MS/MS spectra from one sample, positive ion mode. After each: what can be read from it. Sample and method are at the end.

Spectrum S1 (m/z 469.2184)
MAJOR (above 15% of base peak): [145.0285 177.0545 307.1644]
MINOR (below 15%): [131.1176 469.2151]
Ion C22H33N2O9+, likely [M+H]+ of C22H32N2O9; structure open. Likely class: Cinnamic acids and derivatives. RT 1.0 min.
Ranked candidates for C22H32N2O9 [M+H]+: 0.23 COc1cc(C=CC(=O)NCCCCNC(C)=O)ccc1OC1OC(CO)C(O)C(O)C1O (in silico) | 0.77 something else
Peak assignments: 131.1176 C6H15N2O+ | 145.0285 C9H5O2+ | 177.0545 C10H9O3+ | 307.1644 C16H23N2O4+ | 469.2151 C22H33N2O9+ (precursor)

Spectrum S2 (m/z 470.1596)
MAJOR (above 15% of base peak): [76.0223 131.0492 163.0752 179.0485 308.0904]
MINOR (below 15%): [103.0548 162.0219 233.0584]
Ion C20H28N3O8S+, likely [M+H]+ of C20H27N3O8S; structure open. Likely class: Carboxylic acids and derivatives. RT 1.3 min.
Ranked candidates for C20H27N3O8S [M+H]+: 0.23 COc1cc(C=CCSCC(NC(=O)CCC(N)C(=O)O)C(=O)NCC(=O)O)ccc1O | 0.05 COc1cc(C=CCNC(CCC(=O)NC(CS)C(=O)NCC(=O)O)C(=O)O)ccc1O (in silico) | 0.72 something else
Peak assignments: 76.0223 C2H6NS+ | 103.0548 C8H7+ | 131.0492 C9H7O+ | 162.0219 C5H8NO3S+ | 163.0752 C10H11O2+ | 233.0584 C8H13N2O4S+

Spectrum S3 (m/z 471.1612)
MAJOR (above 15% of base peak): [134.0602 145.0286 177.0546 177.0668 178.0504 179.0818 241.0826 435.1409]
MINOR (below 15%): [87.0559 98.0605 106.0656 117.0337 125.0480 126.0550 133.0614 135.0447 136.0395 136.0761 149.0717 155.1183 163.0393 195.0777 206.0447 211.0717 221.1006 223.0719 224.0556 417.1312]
Ion C20H27N2O11+, likely [M+H]+ of C20H26N2O11; structure open. RT 1.0 min.
Peak assignments: 87.0559 C3H7N2O+ | 98.0605 C5H8NO+ | 106.0656 C7H8N+ | 117.0337 C8H5O+ | 126.0550 C6H8NO2+ | 133.0614 C4H9N2O3+ | 134.0602 C8H8NO+ | 135.0447 C8H7O2+ | 136.0395 C7H6NO2+ | 136.0761 C8H10NO+ | 145.0286 C9H5O2+ | 149.0717 C8H9N2O+ | 155.1183 C8H15N2O+ | 163.0393 C9H7O3+ | 177.0546 C10H9O3+ | 177.0668 C9H9N2O2+ | 178.0504 C9H8NO3+ | 179.0818 C9H11N2O2+ | 195.0777 C9H11N2O3+ | 206.0447 C10H8NO4+ | 211.0717 C9H11N2O4+ | 223.0719 C10H11N2O4+ | 224.0556 C10H10NO5+ | 241.0826 C10H13N2O5+ | 417.1312 C20H21N2O8+ (loss of 3 H2O) | 435.1409 C20H23N2O9+ (loss of 2 H2O)

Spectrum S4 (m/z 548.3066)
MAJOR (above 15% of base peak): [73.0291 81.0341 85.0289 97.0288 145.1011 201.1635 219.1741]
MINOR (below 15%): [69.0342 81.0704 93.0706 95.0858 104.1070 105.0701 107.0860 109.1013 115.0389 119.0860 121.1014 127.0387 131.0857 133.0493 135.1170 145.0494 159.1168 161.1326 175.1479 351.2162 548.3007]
Ion C26H46NO11+, likely [M+NH4]+ of C26H42O11; structure open. RT 2.4 min.
Peak assignments: 69.0342 C4H5O+ | 73.0291 C3H5O2+ | 81.0341 C5H5O+ | 81.0704 C6H9+ | 85.0289 C4H5O2+ | 93.0706 C7H9+ | 95.0858 C7H11+ | 97.0288 C5H5O2+ | 105.0701 C8H9+ | 107.0860 C8H11+ | 109.1013 C8H13+ | 115.0389 C5H7O3+ | 119.0860 C9H11+ | 121.1014 C9H13+ | 127.0387 C6H7O3+ | 131.0857 C10H11+ | 133.0493 C5H9O4+ | 135.1170 C10H15+ | 145.0494 C6H9O4+ | 145.1011 C11H13+ | 159.1168 C12H15+ | 161.1326 C12H17+ | 175.1479 C13H19+ | 201.1635 C15H21+ | 219.1741 C15H23O+ | 351.2162 C20H31O5+

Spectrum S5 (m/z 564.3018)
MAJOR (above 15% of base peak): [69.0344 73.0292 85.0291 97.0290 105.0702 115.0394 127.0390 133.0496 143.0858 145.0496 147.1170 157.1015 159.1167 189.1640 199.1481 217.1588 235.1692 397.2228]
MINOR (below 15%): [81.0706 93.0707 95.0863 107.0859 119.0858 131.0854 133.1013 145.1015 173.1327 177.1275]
Ion C26H46NO12+, likely [M+NH4]+ of C26H42O12; structure open. RT 1.3 min.
Peak assignments: 69.0344 C4H5O+ | 73.0292 C3H5O2+ | 81.0706 C6H9+ | 85.0291 C4H5O2+ | 93.0707 C7H9+ | 95.0863 C7H11+ | 97.0290 C5H5O2+ | 105.0702 C8H9+ | 107.0859 C8H11+ | 115.0394 C5H7O3+ | 119.0858 C9H11+ | 127.0390 C6H7O3+ | 131.0854 C10H11+ | 133.0496 C5H9O4+ | 133.1013 C10H13+ | 143.0858 C11H11+ | 145.0496 C6H9O4+ | 145.1015 C11H13+ | 147.1170 C11H15+ | 157.1015 C12H13+ | 159.1167 C12H15+ | 173.1327 C13H17+ | 177.1275 C12H17O+ | 189.1640 C14H21+ | 199.1481 C15H19+ | 217.1588 C15H21O+ | 235.1692 C15H23O2+ | 397.2228 C21H33O7+

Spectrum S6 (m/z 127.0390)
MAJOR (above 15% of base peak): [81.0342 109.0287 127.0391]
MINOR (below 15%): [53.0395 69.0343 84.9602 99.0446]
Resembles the [M+H]+ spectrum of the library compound (Cc1cc(O)c(C)o1, m/z 113.0597); the precursor differs by +O -H2. That gives C6H6O3 ([M+H]+). Likely change: CH2 oxidized to a carbonyl. The formula is firmer than the structure. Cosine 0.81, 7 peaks. Possibly an in-source product of S5. RT 1.3 min.
Peak assignments: 69.0343 C4H5O+ (loss of C2H2O2) | 81.0342 C5H5O+ (loss of CH2O2) | 99.0446 C5H7O2+ (loss of CO) | 109.0287 C6H5O2+ (loss of H2O) | 127.0391 C6H7O3+ (precursor)

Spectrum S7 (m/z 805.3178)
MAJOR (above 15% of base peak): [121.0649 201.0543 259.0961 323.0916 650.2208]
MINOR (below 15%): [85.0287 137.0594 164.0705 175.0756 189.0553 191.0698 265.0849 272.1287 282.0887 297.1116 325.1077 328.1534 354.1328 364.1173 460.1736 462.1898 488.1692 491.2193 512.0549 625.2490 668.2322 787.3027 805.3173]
Ion C42H49N2O14+, likely [M+H]+ of C42H48N2O14; structure open. RT 1.9 min.
Peak assignments: 85.0287 C4H5O2+ | 121.0649 C8H9O+ | 137.0594 C8H9O2+ | 164.0705 C9H10NO2+ | 175.0756 C11H11O2+ | 189.0553 C11H9O3+ | 191.0698 C11H11O3+ | 201.0543 C12H9O3+ | 259.0961 C15H15O4+ | 265.0849 C17H13O3+ | 272.1287 C16H18NO3+ | 297.1116 C18H17O4+ | 323.0916 C19H15O5+ | 325.1077 C19H17O5+ | 328.1534 C19H22NO4+ | 354.1328 C20H20NO5+ | 364.1173 C21H18NO5+ | 491.2193 C28H31N2O6+ | 625.2490 C30H41O14+ | 650.2208 C34H36NO12+ | 668.2322 C34H38NO13+ | 805.3173 C42H49N2O14+ (precursor)

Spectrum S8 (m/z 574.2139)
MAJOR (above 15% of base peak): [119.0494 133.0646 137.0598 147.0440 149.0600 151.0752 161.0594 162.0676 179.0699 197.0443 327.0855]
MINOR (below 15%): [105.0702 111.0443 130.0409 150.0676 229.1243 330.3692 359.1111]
Ion C25H36NO14+, likely [M+NH4]+ of C25H32O14; structure open. RT 1.1 min.
Peak assignments: 105.0702 C8H9+ | 111.0443 C6H7O2+ | 119.0494 C8H7O+ | 133.0646 C9H9O+ | 137.0598 C8H9O2+ | 147.0440 C9H7O2+ | 149.0600 C9H9O2+ | 151.0752 C9H11O2+ | 161.0594 C10H9O2+ | 162.0676 C10H10O2+• | 179.0699 C10H11O3+ | 197.0443 C9H9O5+ | 229.1243 C15H17O2+

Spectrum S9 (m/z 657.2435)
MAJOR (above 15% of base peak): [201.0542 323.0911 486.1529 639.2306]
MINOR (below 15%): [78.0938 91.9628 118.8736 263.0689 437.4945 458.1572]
Ion C36H37N2O10+, likely [M+H]+ of C36H36N2O10; structure open. RT 1.6 min.
Ranked candidates for C36H36N2O10 [M+H]+: 0.09 COc1cc(C2c3cc(O)c(OC)cc3C=C(C(=O)NCC(O)c3ccc(O)cc3)C2C(=O)NCC(O)c2ccc(O)cc2)ccc1O (in silico) | 0.04 COc1cc(C2Oc3c(OC)cc(C=CC(=O)NCC(O)c4ccc(O)cc4)cc3C2C(=O)NCC(O)c2ccc(O)cc2)ccc1O (in silico) | 0.87 something else
Peak assignments: 201.0542 C12H9O3+ | 323.0911 C19H15O5+

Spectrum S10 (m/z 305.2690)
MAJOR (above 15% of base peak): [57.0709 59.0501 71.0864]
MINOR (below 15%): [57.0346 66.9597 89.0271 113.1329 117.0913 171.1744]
Ion C17H37O4+, likely [M+H]+ of C17H36O4; structure open. Likely class: Organooxygen compounds. RT 4.9 min.
Ranked candidates for C17H36O4 [M+H]+: 0.16 CCCCC(CC)COCC(C)OCC(C)OCC(C)O | 0.15 2-[2-(2-undecoxyethoxy)ethoxy]ethanol, CCCCCCCCCCCOCCOCCOCCO | 0.07 2-[2-[2-(2-ethylhexoxy)propoxy]propoxy]propan-1-ol, CCCCC(CC)COC(C)COC(C)COC(C)CO | 0.05 1-[1-(1-octoxypropan-2-yloxy)propan-2-yloxy]propan-2-ol, CCCCCCCCOCC(C)OCC(C)OCC(C)O | 0.57 something else
Peak assignments: 57.0346 C3H5O+ | 57.0709 C4H9+ | 59.0501 C3H7O+ | 71.0864 C5H11+ | 113.1329 C8H17+ | 117.0913 C6H13O2+ | 171.1744 C11H23O+

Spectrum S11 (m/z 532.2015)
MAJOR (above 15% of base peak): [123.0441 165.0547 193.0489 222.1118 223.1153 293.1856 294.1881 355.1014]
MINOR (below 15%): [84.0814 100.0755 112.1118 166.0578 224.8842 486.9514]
Ion formula C23H34NO13+; adduct and structure open. RT 0.9 min.
Peak assignments: 123.0441 C7H7O2+ | 165.0547 C9H9O3+ | 193.0489 C10H9O4+ | 222.1118 C12H16NO3+ | 355.1014 C16H19O9+

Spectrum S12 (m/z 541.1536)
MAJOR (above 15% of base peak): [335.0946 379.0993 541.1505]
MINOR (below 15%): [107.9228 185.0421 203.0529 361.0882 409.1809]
Ion C22H30NaO14+, likely [M+Na]+ of C22H30O14; structure open. RT 1.1 min.
Peak assignments: 185.0421 C6H10NaO5+ | 203.0529 C6H12NaO6+ | 335.0946 C11H20NaO10+ | 361.0882 C16H18NaO8+ | 379.0993 C16H20NaO9+ | 541.1505 C22H30NaO14+ (precursor)

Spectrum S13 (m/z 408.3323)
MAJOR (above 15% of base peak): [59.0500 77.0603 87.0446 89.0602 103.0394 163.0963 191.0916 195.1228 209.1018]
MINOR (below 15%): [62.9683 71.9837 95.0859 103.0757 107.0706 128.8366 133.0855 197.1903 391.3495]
Ion C21H46NO6+, likely [M+NH4]+ of C21H42O6; structure open. RT 5.5 min.
Ranked candidates for C21H42O6 [M+NH4]+: 0.30 2-[2-[2-(2-tridecoxyethoxy)ethoxy]ethoxy]acetic acid, CCCCCCCCCCCCCOCCOCCOCCOCC(=O)O | 0.70 something else
Peak assignments: 59.0500 C3H7O+ | 77.0603 C3H9O2+ | 87.0446 C4H7O2+ | 95.0859 C7H11+ | 103.0394 C4H7O3+ | 103.0757 C5H11O2+ | 107.0706 C4H11O3+ | 163.0963 C7H15O4+ | 191.0916 C8H15O5+ | 195.1228 C8H19O5+ | 197.1903 C13H25O+ | 209.1018 C8H17O6+

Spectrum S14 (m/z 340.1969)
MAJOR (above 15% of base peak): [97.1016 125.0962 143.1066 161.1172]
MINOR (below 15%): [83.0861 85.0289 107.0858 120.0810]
Ion C14H30NO8+, likely [M+NH4]+ of C14H26O8; structure open. Likely class: Fatty Acyls. RT 1.3 min.
Peak assignments: 83.0861 C6H11+ | 85.0289 C4H5O2+ | 97.1016 C7H13+ | 107.0858 C8H11+ | 125.0962 C8H13O+ | 143.1066 C8H15O2+ | 161.1172 C8H17O3+

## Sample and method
Organism: Solanum tuberosum
Mass spectrometer: Orbitrap
Sample: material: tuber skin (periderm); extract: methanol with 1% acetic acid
